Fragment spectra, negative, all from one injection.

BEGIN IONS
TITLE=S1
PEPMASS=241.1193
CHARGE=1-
82.0297 7 C4H4NO-
112.0408 2
130.0876 3 C6H12NO2-
141.1036 6 C7H13N2O-
197.1297 56 C10H17N2O2-
241.1196 100 precursor
END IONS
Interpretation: Composition C11H17N2O4-; not identified further. Estimated probability 1.00.

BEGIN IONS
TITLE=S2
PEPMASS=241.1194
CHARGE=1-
82.0297 6 C4H4NO-
112.0404 2
127.0510 2 C5H7N2O2-
130.0874 4 C6H12NO2-
141.1035 5 C7H13N2O-
173.1012 4
197.1298 49 C10H17N2O2-
241.1197 100 precursor
END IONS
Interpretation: Composition C11H17N2O4-; not identified further. Estimated probability 1.00.

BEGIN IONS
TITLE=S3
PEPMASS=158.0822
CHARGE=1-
112.0768 1
114.0925 23 C6H12NO-
130.0873 6 C6H12NO2-
158.0823 100 precursor
END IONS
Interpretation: Composition C7H12NO3-; not identified further. Estimated probability 0.99.

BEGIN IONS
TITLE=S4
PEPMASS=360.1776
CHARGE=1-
126.0197 11 C5H4NO3-
130.0874 16 C6H12NO2-
143.1192 4 C7H15N2O-
155.0464 5 C6H7N2O3-
185.0568 19 C7H9N2O4-
187.1088 7 C8H15N2O3-
200.1406 25 C9H18N3O2-
242.1511 4 C11H20N3O3-
286.1409 34 C12H20N3O5-
298.1406 8 C13H20N3O5-
316.1515 59 C13H22N3O6-
330.1670 4 C14H24N3O6-
360.1779 100 precursor
END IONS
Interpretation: Composition C15H26N3O7-; not identified further. Estimated probability 0.99.

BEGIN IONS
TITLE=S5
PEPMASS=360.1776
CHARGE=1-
126.0197 14 C5H4NO3-
130.0874 20 C6H12NO2-
185.0570 22 C7H9N2O4-
187.1090 7 C8H15N2O3-
200.1407 32 C9H18N3O2-
286.1411 42 C12H20N3O5-
298.1411 11 C13H20N3O5-
316.1515 69 C13H22N3O6-
360.1780 100 precursor
END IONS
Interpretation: Composition C15H26N3O7-; not identified further. Estimated probability 0.99.

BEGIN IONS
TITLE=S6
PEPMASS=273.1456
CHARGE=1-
130.0874 37 C6H12NO2-
143.1190 33 C7H15N2O-
185.1295 7 C9H17N2O2-
229.1193 100 C10H17N2O4-
273.1473 16 precursor
END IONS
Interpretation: Ion C12H21N2O5-, likely [M-H]- of C12H22N2O5; structure open. Likely class: Carboxylic acids and derivatives. Estimated probability 1.00.
Chance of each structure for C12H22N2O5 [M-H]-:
- 7% CCC(C)C(NC(=O)C(NC(C)=O)C(C)O)C(=O)O (in silico)
- 3% CC(=O)NC(C(=O)NC(CC(C)C)C(=O)O)C(C)O (in silico)
- 90% none of these

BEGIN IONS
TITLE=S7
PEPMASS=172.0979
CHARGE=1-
88.0403 31 C3H6NO2-
116.0717 100 C5H10NO2-
130.0873 33 C6H12NO2-
172.0979 54 precursor
END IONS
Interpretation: Ion C8H14NO3-, likely [M-H]- of C8H15NO3; structure open. Estimated probability 0.99.
Chance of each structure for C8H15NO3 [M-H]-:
- 14% 3-methyl-2-(propanoylamino)butanoic acid, CCC(=O)NC(C(=O)O)C(C)C
- 86% none of these

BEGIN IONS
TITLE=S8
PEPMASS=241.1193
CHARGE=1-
82.0298 5 C4H4NO-
130.0875 4 C6H12NO2-
141.1036 5 C7H13N2O-
173.1013 5
197.1297 50 C10H17N2O2-
241.1197 100 precursor
END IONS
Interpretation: Ion C11H17N2O4-, likely [M-H]- of C11H18N2O4; structure open. Estimated probability 0.99.
Chance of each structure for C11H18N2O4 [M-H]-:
- 41% Pyroglutamylleucine, CC(C)CC(NC(=O)C1CCC(=O)N1)C(=O)O
- 28% PyroglutamylIsoleucine, CCC(C)C(NC(=O)C1CCC(=O)N1)C(=O)O
- 5% 2-[(5-oxopyrrolidine-2-carbonyl)amino]hexanoic acid, CCCCC(NC(=O)C1CCC(=O)N1)C(=O)O
- 26% none of these

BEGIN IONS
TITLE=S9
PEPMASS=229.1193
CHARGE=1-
74.0245 15 C2H4NO2-
130.0874 54 C6H12NO2-
143.1190 88 C7H15N2O-
157.1346 14 C8H17N2O-
185.1296 21 C9H17N2O2-
229.1195 100 precursor
END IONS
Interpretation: Composition C10H17N2O4-; not identified further. May be an in-source fragment. Estimated probability 1.00.

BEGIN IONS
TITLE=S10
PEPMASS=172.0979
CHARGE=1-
88.0404 32 C3H6NO2-
116.0718 100 C5H10NO2-
130.0875 38 C6H12NO2-
172.0981 39 precursor
END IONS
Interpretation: Ion C8H14NO3-, likely [M-H]- of C8H15NO3; structure open. Estimated probability 0.99.
Chance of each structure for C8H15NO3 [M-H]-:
- 14% 3-methyl-2-(propanoylamino)butanoic acid, CCC(=O)NC(C(=O)O)C(C)C
- 86% none of these

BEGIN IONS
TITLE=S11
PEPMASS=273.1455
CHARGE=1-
169.1235 23 C10H17O2-
212.1294 6 C11H18NO3-
213.1128 8 C11H17O4-
230.1399 100 C11H20NO4-
256.1190 9 C12H18NO5-
273.1459 19 precursor
END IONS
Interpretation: Composition C12H21N2O5-; not identified further. Estimated probability 1.00.

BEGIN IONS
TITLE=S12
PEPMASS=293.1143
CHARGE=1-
74.0246 100 C2H4NO2-
162.0561 39 C9H8NO2-
248.0804 22 C12H12N2O4-•
249.0883 65 C12H13N2O4-
293.1146 75 precursor
END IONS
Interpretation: Ion C14H17N2O5-, likely [M-H]- of C14H18N2O5; structure open. Estimated probability 0.93.

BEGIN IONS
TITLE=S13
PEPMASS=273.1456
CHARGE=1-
74.0246 40 C2H4NO2-
143.1191 36 C7H15N2O-
229.1193 100 C10H17N2O4-
273.1461 45 precursor
END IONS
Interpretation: Ion C12H21N2O5-, likely [M-H]- of C12H22N2O5; structure open. Estimated probability 1.00.
Chance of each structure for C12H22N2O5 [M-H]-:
- 7% CC(=O)NC(CC(C)C)C(=O)NC(C(=O)O)C(C)O (in silico)
- 4% CCC(C)C(NC(C)=O)C(=O)NC(C(=O)O)C(C)O (in silico)
- 3% 2-(6-acetamidohexanoylamino)-3-hydroxybutanoic acid, CC(=O)NCCCCCC(=O)NC(C(=O)O)C(C)O
- 86% none of these

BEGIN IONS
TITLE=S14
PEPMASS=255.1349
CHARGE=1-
114.0561 100 C5H8NO2-
140.0717 20 C7H10NO2-
211.1454 21 C11H19N2O2-
255.1353 54 precursor
END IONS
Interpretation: Composition C12H19N2O4-; not identified further. Estimated probability 1.00.

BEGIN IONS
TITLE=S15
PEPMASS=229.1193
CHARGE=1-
130.0874 66 C6H12NO2-
143.1190 82 C7H15N2O-
185.1295 19 C9H17N2O2-
229.1194 100 precursor
END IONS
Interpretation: Composition C10H17N2O4-; not identified further. May be an in-source fragment. Estimated probability 1.00.

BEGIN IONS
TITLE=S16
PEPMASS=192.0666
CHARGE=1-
116.0506 100 C8H6N-
117.0539 8
118.0509 14
188.0353 45
192.0666 44 precursor
END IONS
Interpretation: Ion C10H10NO3-, likely [M-H]- of C10H11NO3; structure open. Estimated probability 0.93.

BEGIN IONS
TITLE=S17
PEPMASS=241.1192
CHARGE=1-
82.0297 6 C4H4NO-
112.0403 2
114.0559 2
126.0561 2
130.0872 3 C6H12NO2-
141.1033 6 C7H13N2O-
197.1295 52 C10H17N2O2-
241.1194 100 precursor
END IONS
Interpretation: Composition C11H17N2O4-; not identified further. Estimated probability 1.00.

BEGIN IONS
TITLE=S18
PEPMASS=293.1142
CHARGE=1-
74.0246 100 C2H4NO2-
115.0512 22 C4H7N2O2-
162.0558 35 C9H8NO2-
164.0716 20 C9H10NO2-
248.0801 25 C12H12N2O4-•
249.0878 74 C12H13N2O4-
263.1035 57 C13H15N2O4-
293.1142 92 precursor
END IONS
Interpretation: Ion C14H17N2O5-, likely [M-H]- of C14H18N2O5; structure open. Estimated probability 0.94.

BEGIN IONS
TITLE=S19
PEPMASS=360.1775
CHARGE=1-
126.0197 11 C5H4NO3-
130.0873 17 C6H12NO2-
143.1190 4 C7H15N2O-
155.0462 4 C6H7N2O3-
185.0568 17 C7H9N2O4-
187.1090 6 C8H15N2O3-
200.1406 28 C9H18N3O2-
242.1508 4 C11H20N3O3-
286.1411 30 C12H20N3O5-
298.1411 8 C13H20N3O5-
316.1515 53 C13H22N3O6-
330.1678 3 C14H24N3O6-
360.1779 100 precursor
END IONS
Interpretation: Composition C15H26N3O7-; not identified further. Estimated probability 0.99.

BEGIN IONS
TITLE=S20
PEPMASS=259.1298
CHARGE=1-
74.0246 44 C2H4NO2-
143.1190 81 C7H15N2O-
215.1039 100 C9H15N2O4-
259.1308 49 precursor
END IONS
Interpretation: Ion C11H19N2O5-, likely [M-H]- of C11H20N2O5; structure open. Likely class: Carboxylic acids and derivatives. Estimated probability 0.98.
Chance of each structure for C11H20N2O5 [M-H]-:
- 9% CC(C)CC(NC=O)C(=O)NC(C(=O)O)C(C)O (in silico)
- 8% CCC(C)C(NC=O)C(=O)NC(C(=O)O)C(C)O (in silico)
- 83% none of these

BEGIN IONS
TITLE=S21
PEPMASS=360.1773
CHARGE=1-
126.0197 16 C5H4NO3-
130.0873 21 C6H12NO2-
185.0567 24 C7H9N2O4-
187.1087 8 C8H15N2O3-
200.1404 32 C9H18N3O2-
286.1407 41 C12H20N3O5-
298.1408 12 C13H20N3O5-
316.1512 68 C13H22N3O6-
360.1775 100 precursor
END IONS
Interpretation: Composition C15H26N3O7-; not identified further. Estimated probability 0.99.

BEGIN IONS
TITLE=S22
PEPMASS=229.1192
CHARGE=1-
74.0245 10 C2H4NO2-
130.0874 57 C6H12NO2-
143.1191 100 C7H15N2O-
157.1347 12 C8H17N2O-
185.1297 12 C9H17N2O2-
229.1195 64 precursor
END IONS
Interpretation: Composition C10H17N2O4-; not identified further. Likely class: Carboxylic acids and derivatives. May be an in-source fragment. Estimated probability 1.00.

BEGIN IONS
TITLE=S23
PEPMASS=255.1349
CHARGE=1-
114.0561 100 C5H8NO2-
140.0718 25 C7H10NO2-
211.1453 24 C11H19N2O2-
255.1353 61 precursor
END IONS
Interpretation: Composition C12H19N2O4-; not identified further. Estimated probability 1.00.

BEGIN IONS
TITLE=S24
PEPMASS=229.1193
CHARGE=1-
74.0247 14 C2H4NO2-
130.0874 51 C6H12NO2-
143.1190 79 C7H15N2O-
157.1346 12 C8H17N2O-
185.1296 20 C9H17N2O2-
229.1194 100 precursor
END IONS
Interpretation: Composition C10H17N2O4-; not identified further. May be an in-source fragment. Estimated probability 1.00.

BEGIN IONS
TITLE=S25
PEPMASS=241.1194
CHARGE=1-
82.0297 23 C4H4NO-
130.0875 9 C6H12NO2-
141.1034 14 C7H13N2O-
197.1297 46 C10H17N2O2-
241.1197 100 precursor
END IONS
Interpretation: Ion C11H17N2O4-, likely [M-H]- of C11H18N2O4; structure open. Estimated probability 0.98.
Chance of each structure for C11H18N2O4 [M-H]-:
- 41% Pyroglutamylleucine, CC(C)CC(NC(=O)C1CCC(=O)N1)C(=O)O
- 28% PyroglutamylIsoleucine, CCC(C)C(NC(=O)C1CCC(=O)N1)C(=O)O
- 5% 2-[(5-oxopyrrolidine-2-carbonyl)amino]hexanoic acid, CCCCC(NC(=O)C1CCC(=O)N1)C(=O)O
- 26% none of these

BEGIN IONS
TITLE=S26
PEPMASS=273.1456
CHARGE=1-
98.0248 3
130.0874 42 C6H12NO2-
143.1190 36 C7H15N2O-
185.1294 7 C9H17N2O2-
229.1194 100 C10H17N2O4-
273.1467 14 precursor
END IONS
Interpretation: Ion C12H21N2O5-, likely [M-H]- of C12H22N2O5; structure open. Likely class: Carboxylic acids and derivatives. Estimated probability 1.00.
Chance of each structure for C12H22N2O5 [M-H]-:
- 7% CCC(C)C(NC(=O)C(NC(C)=O)C(C)O)C(=O)O (in silico)
- 3% CC(=O)NC(C(=O)NC(CC(C)C)C(=O)O)C(C)O (in silico)
- 90% none of these

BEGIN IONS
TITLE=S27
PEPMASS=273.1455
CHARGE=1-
151.1129 4
169.1235 24 C10H17O2-
212.1292 6 C11H18NO3-
213.1128 8 C11H17O4-
230.1397 100 C11H20NO4-
256.1190 9 C12H18NO5-
273.1459 24 precursor
END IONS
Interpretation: Composition C12H21N2O5-; not identified further. Estimated probability 1.00.

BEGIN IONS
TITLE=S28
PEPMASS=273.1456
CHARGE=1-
74.0246 37 C2H4NO2-
143.1191 35 C7H15N2O-
229.1192 100 C10H17N2O4-
273.1461 48 precursor
END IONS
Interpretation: Ion C12H21N2O5-, likely [M-H]- of C12H22N2O5; structure open. Estimated probability 1.00.
Chance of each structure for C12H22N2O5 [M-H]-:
- 7% CC(=O)NC(CC(C)C)C(=O)NC(C(=O)O)C(C)O (in silico)
- 4% CCC(C)C(NC(C)=O)C(=O)NC(C(=O)O)C(C)O (in silico)
- 3% 2-(6-acetamidohexanoylamino)-3-hydroxybutanoic acid, CC(=O)NCCCCCC(=O)NC(C(=O)O)C(C)O
- 86% none of these

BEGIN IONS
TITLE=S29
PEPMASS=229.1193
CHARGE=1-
130.0873 67 C6H12NO2-
143.1190 84 C7H15N2O-
185.1297 19 C9H17N2O2-
229.1194 100 precursor
END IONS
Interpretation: Composition C10H17N2O4-; not identified further. Likely class: Carboxylic acids and derivatives. May be an in-source fragment. Estimated probability 1.00.

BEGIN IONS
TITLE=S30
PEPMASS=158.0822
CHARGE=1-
98.0612 1
114.0924 24 C6H12NO-
130.0875 7 C6H12NO2-
156.0663 1
158.0824 100 precursor
END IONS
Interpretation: Composition C7H12NO3-; not identified further. Estimated probability 1.00.
